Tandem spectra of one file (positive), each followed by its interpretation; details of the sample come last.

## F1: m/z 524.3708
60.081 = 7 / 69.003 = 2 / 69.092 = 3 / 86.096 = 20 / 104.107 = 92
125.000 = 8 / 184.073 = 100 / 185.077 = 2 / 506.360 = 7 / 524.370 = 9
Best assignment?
lysophosphatidylcholine; LPC 18:0; C26H54NO7P; [M+H]+. CE 27.5.
Peak assignments: 524.370 precursor | 506.360 C26H53NO6P+ (H2O lost) | 125.000 C2H6O4P+ | 104.107 C5H14NO+ | 86.096 C5H12N+ | 60.081 C3H10N+

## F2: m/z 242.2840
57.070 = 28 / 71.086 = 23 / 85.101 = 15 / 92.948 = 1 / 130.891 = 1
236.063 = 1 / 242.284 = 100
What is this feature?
Ion formula C16H36N+; adduct and structure open. Likely class: Organonitrogen compounds. CE 27.5.
Peak assignments: 242.284 precursor | 85.101 C6H13+ | 71.086 C5H11+ | 57.070 C4H9+

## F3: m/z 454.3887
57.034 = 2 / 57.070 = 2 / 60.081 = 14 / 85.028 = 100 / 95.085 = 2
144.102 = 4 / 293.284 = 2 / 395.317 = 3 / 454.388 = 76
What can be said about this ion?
[M+H]+ of CAR 20:1, C27H51NO4 (rule-based lipid annotation). CE 27.5.
Peak assignments: 454.388 precursor | 85.028 C4H5O2+ | 60.081 C3H10N+

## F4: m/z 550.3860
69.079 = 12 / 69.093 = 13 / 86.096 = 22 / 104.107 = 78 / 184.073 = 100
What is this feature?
Lipid: LPC 20:1 (C28H56NO7P, [M+H]+). The chain is known only by its carbons and double bonds. CE 27.5.
Peak assignments: 104.107 C5H14NO+ | 86.096 C5H12N+

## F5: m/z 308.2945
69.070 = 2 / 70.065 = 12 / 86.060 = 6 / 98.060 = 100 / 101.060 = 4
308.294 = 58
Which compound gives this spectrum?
C20H38NO+; most likely C20H37NO as [M+H]+. No structure assigned. CE 27.5.
Structure candidates for C20H37NO [M+H]+, most likely first: CCCCCCC=CCCCCCCCCN1CCCC1=O (in silico), p=18% | none of these, p=82%
Peak assignments: 308.294 precursor | 98.060 C5H8NO+ | 86.060 C4H8NO+ | 70.065 C4H8N+

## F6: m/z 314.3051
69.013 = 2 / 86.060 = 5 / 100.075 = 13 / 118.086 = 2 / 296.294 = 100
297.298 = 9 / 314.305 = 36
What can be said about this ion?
C19H40NO2+; most likely C19H39NO2 as [M+H]+. No structure assigned. CE 27.5.
Peak assignments: 314.305 precursor | 296.294 C19H38NO+ (H2O lost) | 100.075 C5H10NO+ | 86.060 C4H8NO+

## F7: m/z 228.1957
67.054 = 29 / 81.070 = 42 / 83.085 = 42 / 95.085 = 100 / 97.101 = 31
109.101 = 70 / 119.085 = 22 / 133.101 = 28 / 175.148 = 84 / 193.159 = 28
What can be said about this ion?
Ion formula C13H26NO2+; adduct and structure open. Likely class: Fatty Acyls. CE 27.5.
Peak assignments: 193.159 C13H21O+ (H2O + NH3 lost) | 175.148 C13H19+ (2 H2O + NH3 lost) | 133.101 C10H13+ (C3H13NO2 lost) | 119.085 C9H11+ | 109.101 C8H13+ | 97.101 C7H13+ | 95.085 C7H11+ | 83.085 C6H11+ | 81.070 C6H9+ | 67.054 C5H7+

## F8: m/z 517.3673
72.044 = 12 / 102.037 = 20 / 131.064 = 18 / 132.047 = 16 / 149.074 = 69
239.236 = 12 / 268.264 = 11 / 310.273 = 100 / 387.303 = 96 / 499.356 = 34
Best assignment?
C27H53N2O5S+; most likely C27H52N2O5S as [M+H]+. No structure assigned. CE 27.5.
Structure candidates for C27H52N2O5S [M+H]+, most likely first: CCCCCCCCCCCCCCCC(=O)SCCNC(=O)CCNC(=O)C(O)C(C)(C)CO (in silico), p=14% | CC(C)CCCCCCCCCCCCC(=O)SCCNC(=O)CCNC(=O)C(O)C(C)(C)CO (in silico), p=3% | none of these, p=83%
Peak assignments: 499.356 C27H51N2O4S+ (H2O lost) | 387.303 C21H43N2O2S+ | 310.273 C19H36NO2+ | 268.264 C17H34NO+ | 239.236 C16H31O+ | 149.074 C5H13N2OS+ | 132.047 C5H10NOS+ | 131.064 C5H11N2S+ | 102.037 C4H8NS+ | 72.044 C3H6NO+

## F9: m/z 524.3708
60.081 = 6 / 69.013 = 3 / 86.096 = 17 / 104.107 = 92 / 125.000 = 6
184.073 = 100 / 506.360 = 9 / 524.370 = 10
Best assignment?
LPC 18:0, C26H54NO7P, [M+H]+; lysophosphatidylcholine by its class-specific fragments. CE 27.5.
Peak assignments: 524.370 precursor | 506.360 C26H53NO6P+ (H2O lost) | 125.000 C2H6O4P+ | 104.107 C5H14NO+ | 86.096 C5H12N+ | 60.081 C3H10N+

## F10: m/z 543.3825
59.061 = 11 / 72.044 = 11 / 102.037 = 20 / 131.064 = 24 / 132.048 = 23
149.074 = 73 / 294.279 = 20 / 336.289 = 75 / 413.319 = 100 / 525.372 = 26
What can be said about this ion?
C29H55N2O5S+; most likely C29H54N2O5S as [M+H]+. No structure assigned. CE 27.5.
Structure candidates for C29H54N2O5S [M+H]+, most likely first: CCCCCCCCC=CCCCCCCCC(=O)SCCNC(=O)CCNC(=O)C(O)C(C)(C)CO (in silico), p=17% | none of these, p=83%
Peak assignments: 525.372 C29H53N2O4S+ (H2O lost) | 413.319 C23H45N2O2S+ | 336.289 C21H38NO2+ | 294.279 C19H36NO+ | 149.074 C5H13N2OS+ | 132.048 C5H10NOS+ | 131.064 C5H11N2S+ | 102.037 C4H8NS+ | 72.044 C3H6NO+ | 59.061 C2H7N2+

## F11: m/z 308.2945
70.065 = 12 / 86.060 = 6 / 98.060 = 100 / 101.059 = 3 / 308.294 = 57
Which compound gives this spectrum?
C20H38NO+; most likely C20H37NO as [M+H]+. No structure assigned. CE 27.5.
Structure candidates for C20H37NO [M+H]+, most likely first: CCCCCCC=CCCCCCCCCN1CCCC1=O (in silico), p=18% | none of these, p=82%
Peak assignments: 308.294 precursor | 98.060 C5H8NO+ | 86.060 C4H8NO+ | 70.065 C4H8N+

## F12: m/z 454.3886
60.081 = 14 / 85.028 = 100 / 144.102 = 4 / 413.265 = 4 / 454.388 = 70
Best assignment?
Ion formula C27H52NO4+; adduct and structure open. Likely class: Fatty Acyls. CE 27.5.
Peak assignments: 454.388 precursor | 85.028 C4H5O2+ | 60.081 C3H10N+
